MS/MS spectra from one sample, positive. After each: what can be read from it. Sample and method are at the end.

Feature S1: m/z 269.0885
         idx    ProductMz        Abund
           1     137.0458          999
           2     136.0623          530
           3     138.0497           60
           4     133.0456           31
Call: C10H12N4O5, seen as [M+H]+; assigned to Inosine, O=c1nc[nH]c2c1ncn2C1OC(CO)C(O)C1O. Likely class: Purine nucleosides. Eluted at 0.6 min.
Possible structures for C10H12N4O5 [M+H]+ (probability): Inosine, O=c1nc[nH]c2c1ncn2C1OC(CO)C(O)C1O: 0.91; not listed: 0.09
Assigned peaks: 137.0458 = C5H5N4O+; 136.0623 = C7H8N2O+•

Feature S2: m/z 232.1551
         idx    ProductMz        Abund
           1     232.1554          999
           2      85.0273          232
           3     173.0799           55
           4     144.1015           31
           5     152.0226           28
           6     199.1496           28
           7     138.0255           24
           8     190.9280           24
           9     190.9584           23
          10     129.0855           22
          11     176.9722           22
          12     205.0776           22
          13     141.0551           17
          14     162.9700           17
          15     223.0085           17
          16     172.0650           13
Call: acylcarnitine; CAR 4:0; C11H21NO4; [M+H]+. Eluted at 1.2 min.
Assigned peaks: 232.1554 = precursor; 173.0799 = C8H13O4+; 144.1015 = C7H14NO2+; 85.0273 = C4H5O2+

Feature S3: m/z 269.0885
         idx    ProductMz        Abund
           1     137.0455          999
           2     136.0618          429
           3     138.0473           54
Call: C10H12N4O5, seen as [M+H]+; assigned to Inosine, O=c1nc[nH]c2c1ncn2C1OC(CO)C(O)C1O. Likely class: Purine nucleosides. Eluted at 0.6 min.
Possible structures for C10H12N4O5 [M+H]+ (probability): Inosine, O=c1nc[nH]c2c1ncn2C1OC(CO)C(O)C1O: 0.91; not listed: 0.09
Assigned peaks: 137.0455 = C5H5N4O+; 136.0618 = C4H10NO4+

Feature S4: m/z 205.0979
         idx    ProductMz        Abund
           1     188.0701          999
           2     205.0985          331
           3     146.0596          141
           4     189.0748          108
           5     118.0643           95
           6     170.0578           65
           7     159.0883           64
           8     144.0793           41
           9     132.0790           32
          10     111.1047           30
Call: Putatively Tryptophan (C11H12N2O2, [M+H]+): NC(Cc1c[nH]c2ccccc12)C(=O)O Ambiguous: O=C(O)CNCc1c[nH]c2ccccc12 fits too. (Indoles and derivatives). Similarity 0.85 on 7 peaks. Eluted at 1.4 min.
Assigned peaks: 205.0985 = precursor; 188.0701 = C11H10NO2+; 146.0596 = C9H8NO+; 118.0643 = C8H8N+

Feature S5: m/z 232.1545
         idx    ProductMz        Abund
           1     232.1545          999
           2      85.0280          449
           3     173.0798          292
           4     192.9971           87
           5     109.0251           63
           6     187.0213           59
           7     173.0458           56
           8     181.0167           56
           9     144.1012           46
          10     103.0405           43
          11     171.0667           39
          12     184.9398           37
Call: CAR 4:0, C11H21NO4, [M+H]+; acylcarnitine by its class-specific fragments. Branching and the place of the chain on the backbone are not determined. Eluted at 1.1 min.
Assigned peaks: 232.1545 = precursor; 144.1012 = C7H14NO2+; 85.0280 = C4H5O2+

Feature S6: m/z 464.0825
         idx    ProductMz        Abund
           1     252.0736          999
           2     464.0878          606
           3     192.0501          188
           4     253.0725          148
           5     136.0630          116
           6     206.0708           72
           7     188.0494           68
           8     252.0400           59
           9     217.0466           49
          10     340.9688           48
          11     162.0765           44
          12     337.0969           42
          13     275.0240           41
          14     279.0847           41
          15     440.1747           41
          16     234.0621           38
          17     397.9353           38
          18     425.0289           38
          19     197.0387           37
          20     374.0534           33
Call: Level 3: C14H18N5O11P | [M+H]+ | 2-[[9-[(2S,3S,4R,5R)-3,4-dihydroxy-5-(phosphonooxymethyl)oxolan-2-yl]purin-6-yl]amino]butanedioic acid or isomer | O=C(O)CC(Nc1ncnc2c1ncn2C1OC(COP(=O)(O)O)C(O)C1O)C(=O)O. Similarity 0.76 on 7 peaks. Eluted at 0.7 min.
Assigned peaks: 192.0501 = C6H10NO6+

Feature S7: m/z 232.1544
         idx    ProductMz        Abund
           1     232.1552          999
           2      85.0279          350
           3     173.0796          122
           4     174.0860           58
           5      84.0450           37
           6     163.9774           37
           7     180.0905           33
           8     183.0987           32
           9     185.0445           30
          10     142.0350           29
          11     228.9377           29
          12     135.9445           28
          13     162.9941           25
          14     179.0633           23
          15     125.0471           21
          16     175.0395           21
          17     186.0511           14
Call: The ion is C11H22NO4+. Likely class: Fatty Acyls. Eluted at 1.1 min.
Assigned peaks: 232.1552 = precursor; 85.0279 = C4H5O2+; 84.0450 = C4H6NO+

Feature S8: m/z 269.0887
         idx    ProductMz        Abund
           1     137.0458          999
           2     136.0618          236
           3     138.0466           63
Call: C10H12N4O5, seen as [M+H]+; assigned to Inosine, O=c1nc[nH]c2c1ncn2C1OC(CO)C(O)C1O. Likely class: Purine nucleosides. Eluted at 0.6 min.
Possible structures for C10H12N4O5 [M+H]+ (probability): Inosine, O=c1nc[nH]c2c1ncn2C1OC(CO)C(O)C1O: 0.91; not listed: 0.09
Assigned peaks: 137.0458 = C5H5N4O+; 136.0618 = C4H10NO4+

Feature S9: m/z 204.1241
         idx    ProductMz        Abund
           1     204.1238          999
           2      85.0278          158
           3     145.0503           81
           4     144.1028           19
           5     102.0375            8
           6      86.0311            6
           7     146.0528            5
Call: The ion is C9H18NO4+. Likely class: Carboxylic acids and derivatives. Eluted at 0.3 min.
Assigned peaks: 204.1238 = precursor; 145.0503 = C6H9O4+; 144.1028 = C7H14NO2+; 85.0278 = C4H5O2+

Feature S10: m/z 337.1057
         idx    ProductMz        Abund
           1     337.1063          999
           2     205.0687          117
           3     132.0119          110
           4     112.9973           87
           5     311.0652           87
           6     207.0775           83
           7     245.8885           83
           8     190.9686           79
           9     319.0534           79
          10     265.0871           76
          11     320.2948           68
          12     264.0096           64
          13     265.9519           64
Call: No annotation. Eluted at 0.5 min.

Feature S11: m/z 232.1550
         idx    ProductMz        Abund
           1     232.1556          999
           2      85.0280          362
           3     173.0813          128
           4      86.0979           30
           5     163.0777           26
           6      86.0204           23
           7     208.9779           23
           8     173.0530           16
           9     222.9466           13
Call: The ion is C11H22NO4+. Eluted at 1.2 min.
Assigned peaks: 232.1556 = precursor; 173.0813 = C8H13O4+; 85.0280 = C4H5O2+

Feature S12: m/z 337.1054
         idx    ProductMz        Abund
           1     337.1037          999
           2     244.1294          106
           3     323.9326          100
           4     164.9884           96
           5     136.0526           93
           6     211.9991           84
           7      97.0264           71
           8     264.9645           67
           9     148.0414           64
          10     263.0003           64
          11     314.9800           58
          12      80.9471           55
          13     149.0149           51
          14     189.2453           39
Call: No confident match or formula. Eluted at 1.3 min.

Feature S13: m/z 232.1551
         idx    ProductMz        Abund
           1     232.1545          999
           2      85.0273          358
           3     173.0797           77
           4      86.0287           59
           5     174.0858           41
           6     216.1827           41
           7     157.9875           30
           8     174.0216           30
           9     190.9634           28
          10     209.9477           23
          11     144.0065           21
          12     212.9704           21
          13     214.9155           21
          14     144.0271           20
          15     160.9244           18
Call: The ion is C11H22NO4+. Likely class: Fatty Acyls. Eluted at 1.3 min.
Assigned peaks: 232.1545 = precursor; 85.0273 = C4H5O2+

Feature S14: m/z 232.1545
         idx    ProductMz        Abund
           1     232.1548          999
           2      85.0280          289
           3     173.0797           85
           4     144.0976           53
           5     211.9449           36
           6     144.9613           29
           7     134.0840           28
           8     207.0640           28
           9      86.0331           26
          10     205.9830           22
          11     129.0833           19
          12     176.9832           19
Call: The ion is C11H22NO4+. Likely class: Fatty Acyls. Eluted at 1.2 min.
Assigned peaks: 232.1548 = precursor; 85.0280 = C4H5O2+

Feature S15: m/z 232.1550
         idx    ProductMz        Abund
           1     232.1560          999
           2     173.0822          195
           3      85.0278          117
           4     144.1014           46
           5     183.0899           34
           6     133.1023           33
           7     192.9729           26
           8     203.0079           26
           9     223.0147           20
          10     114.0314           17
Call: [M+H]+ of CAR 4:0, C11H21NO4 (rule-based lipid annotation). Eluted at 1.1 min.
Assigned peaks: 232.1560 = precursor; 173.0822 = C8H13O4+; 144.1014 = C7H14NO2+; 133.1023 = C10H13+; 85.0278 = C4H5O2+

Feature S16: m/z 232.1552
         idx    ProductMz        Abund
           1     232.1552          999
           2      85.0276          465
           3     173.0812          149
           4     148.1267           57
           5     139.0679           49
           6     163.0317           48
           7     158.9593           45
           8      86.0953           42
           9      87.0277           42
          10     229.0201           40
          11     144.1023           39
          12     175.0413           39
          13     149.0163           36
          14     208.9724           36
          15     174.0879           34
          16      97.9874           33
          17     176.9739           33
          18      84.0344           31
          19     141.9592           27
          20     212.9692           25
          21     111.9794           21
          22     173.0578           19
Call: Lipid: CAR 4:0 (C11H21NO4, [M+H]+). The spectrum gives chain length, not branching or attachment site. Eluted at 1.2 min.
Assigned peaks: 232.1552 = precursor; 173.0812 = C8H13O4+; 144.1023 = C7H14NO2+; 86.0953 = C5H12N+; 85.0276 = C4H5O2+

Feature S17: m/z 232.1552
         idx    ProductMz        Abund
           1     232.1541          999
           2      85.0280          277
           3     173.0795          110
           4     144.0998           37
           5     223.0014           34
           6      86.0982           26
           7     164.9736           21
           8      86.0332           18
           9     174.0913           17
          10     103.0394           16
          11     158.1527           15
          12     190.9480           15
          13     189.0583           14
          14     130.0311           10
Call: The ion is C11H22NO4+. Likely class: Fatty Acyls. Eluted at 1.2 min.
Assigned peaks: 232.1541 = precursor; 103.0394 = C4H7O3+; 85.0280 = C4H5O2+

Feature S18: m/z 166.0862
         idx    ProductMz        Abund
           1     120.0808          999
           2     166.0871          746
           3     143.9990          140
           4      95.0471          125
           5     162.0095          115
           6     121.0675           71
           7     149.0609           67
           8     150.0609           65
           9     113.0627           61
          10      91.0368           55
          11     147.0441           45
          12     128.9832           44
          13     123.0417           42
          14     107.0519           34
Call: Likely formula C9H11NO2 ([M+H]+, ion C9H12NO2+). Eluted at 0.5 min.
Possible structures (probability): Cinnamic acid, O=C(O)C=Cc1ccccc1 as [M+NH4]+: 0.16; Phenylalanine, NC(Cc1ccccc1)C(=O)O as [M+H]+: 0.06; not listed: 0.78
Assigned peaks: 166.0871 = precursor; 149.0609 = C9H9O2+; 120.0808 = C8H10N+

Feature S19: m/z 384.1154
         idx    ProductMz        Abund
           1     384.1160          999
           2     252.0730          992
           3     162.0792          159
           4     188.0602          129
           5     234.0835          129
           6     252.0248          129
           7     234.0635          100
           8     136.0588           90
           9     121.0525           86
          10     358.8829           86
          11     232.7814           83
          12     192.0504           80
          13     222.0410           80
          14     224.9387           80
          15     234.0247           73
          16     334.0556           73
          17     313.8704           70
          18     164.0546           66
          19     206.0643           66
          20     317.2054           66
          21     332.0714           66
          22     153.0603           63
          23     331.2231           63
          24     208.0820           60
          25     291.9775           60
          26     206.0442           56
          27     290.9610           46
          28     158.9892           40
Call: C14H17N5O8, [M+H]+: S-N6-succinyladenosine or an isomer (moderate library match). c1nc(NC(CC(=O)O)C(=O)O)c2ncn(C3OC(CO)C(O)C3O)c2n1. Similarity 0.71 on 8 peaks. Eluted at 1.4 min.
Assigned peaks: 384.1160 = precursor; 252.0730 = C9H10N5O4+; 234.0635 = C9H8N5O3+; 162.0792 = C9H10N2O+•

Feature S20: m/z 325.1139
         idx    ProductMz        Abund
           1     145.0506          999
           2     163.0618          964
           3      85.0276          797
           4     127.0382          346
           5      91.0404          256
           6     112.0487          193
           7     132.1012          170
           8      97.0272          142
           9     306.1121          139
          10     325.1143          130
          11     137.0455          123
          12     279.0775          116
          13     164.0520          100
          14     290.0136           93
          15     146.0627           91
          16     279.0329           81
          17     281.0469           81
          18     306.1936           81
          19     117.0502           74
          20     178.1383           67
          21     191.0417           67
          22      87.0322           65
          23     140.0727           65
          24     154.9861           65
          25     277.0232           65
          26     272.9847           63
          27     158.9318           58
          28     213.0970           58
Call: The ion is C12H21O10+. Eluted at 0.4 min.
Assigned peaks: 325.1143 = precursor; 213.0970 = C7H17O7+; 145.0506 = C6H9O4+; 137.0455 = C4H9O5+; 127.0382 = C6H7O3+; 91.0404 = C3H7O3+; 85.0276 = C4H5O2+

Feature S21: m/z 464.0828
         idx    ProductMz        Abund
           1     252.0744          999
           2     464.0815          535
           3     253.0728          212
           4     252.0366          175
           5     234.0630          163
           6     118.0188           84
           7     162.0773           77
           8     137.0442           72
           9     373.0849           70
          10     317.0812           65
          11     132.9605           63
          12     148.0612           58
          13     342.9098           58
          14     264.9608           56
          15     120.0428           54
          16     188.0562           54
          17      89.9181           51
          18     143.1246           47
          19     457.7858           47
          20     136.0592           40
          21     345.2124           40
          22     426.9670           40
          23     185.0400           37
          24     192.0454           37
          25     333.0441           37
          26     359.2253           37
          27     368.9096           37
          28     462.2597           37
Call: C14H18N5O11P, seen as [M+H]+; assigned to N(6)-(1,2-dicarboxyethyl)-AMP, O=C(O)CC(Nc1ncnc2c1ncn2C1OC(COP(=O)(O)O)C(O)C1O)C(=O)O. Eluted at 0.8 min.
Possible structures for C14H18N5O11P [M+H]+ (probability): N(6)-(1,2-dicarboxyethyl)-AMP, O=C(O)CC(Nc1ncnc2c1ncn2C1OC(COP(=O)(O)O)C(O)C1O)C(=O)O: 0.98; not listed: 0.02
Assigned peaks: 464.0815 = precursor; 264.9608 = C4H2N4O8P+; 137.0442 = C4H9O5+

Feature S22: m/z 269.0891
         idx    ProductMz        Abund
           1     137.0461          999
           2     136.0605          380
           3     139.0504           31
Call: C10H12N4O5, seen as [M+H]+; assigned to Inosine, O=c1nc[nH]c2c1ncn2C1OC(CO)C(O)C1O. Likely class: Purine nucleosides. Eluted at 0.4 min.
Possible structures for C10H12N4O5 [M+H]+ (probability): Inosine, O=c1nc[nH]c2c1ncn2C1OC(CO)C(O)C1O: 0.90; not listed: 0.10
Assigned peaks: 137.0461 = C5H5N4O+; 136.0605 = C4H10NO4+

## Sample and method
Organism: Mus musculus
Mass spectrometer: maXis
Preparation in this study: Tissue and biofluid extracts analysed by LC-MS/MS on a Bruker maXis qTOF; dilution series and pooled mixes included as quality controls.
Material: fetal liver
Title: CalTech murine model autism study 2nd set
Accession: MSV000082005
